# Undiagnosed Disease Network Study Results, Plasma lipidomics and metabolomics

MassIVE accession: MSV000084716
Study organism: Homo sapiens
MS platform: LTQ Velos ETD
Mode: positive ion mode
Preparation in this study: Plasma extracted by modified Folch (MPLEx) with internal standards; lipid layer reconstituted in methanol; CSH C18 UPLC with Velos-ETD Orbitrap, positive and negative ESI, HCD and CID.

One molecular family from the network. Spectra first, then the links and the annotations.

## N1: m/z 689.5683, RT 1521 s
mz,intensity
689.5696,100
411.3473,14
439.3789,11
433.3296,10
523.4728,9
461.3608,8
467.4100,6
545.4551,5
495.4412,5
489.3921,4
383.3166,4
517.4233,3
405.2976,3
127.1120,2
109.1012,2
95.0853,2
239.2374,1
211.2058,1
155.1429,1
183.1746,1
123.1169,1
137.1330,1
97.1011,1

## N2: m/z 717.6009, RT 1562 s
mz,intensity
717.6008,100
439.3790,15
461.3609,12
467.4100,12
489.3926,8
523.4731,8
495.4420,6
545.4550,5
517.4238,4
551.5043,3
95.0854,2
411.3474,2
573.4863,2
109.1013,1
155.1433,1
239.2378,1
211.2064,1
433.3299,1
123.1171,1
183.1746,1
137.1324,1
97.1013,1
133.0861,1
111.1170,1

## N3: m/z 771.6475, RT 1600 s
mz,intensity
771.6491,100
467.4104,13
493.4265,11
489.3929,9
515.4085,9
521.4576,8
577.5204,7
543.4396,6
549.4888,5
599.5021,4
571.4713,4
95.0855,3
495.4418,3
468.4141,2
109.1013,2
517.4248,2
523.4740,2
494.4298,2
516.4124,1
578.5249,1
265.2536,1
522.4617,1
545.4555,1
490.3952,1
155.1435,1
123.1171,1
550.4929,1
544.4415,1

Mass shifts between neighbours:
N1 to N3: +82.0792, +C6H10
N2 to N3: +54.0466, +C4H6

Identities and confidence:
N3: Ion C47H88NaO6+, likely [M+Na]+ of C47H88O6; structure open. Confidence 0.97.
N1: Tentative composition C41H78NaO6+.
N2: Ion C43H82NaO6+, likely [M+Na]+ of C43H82O6; structure open.
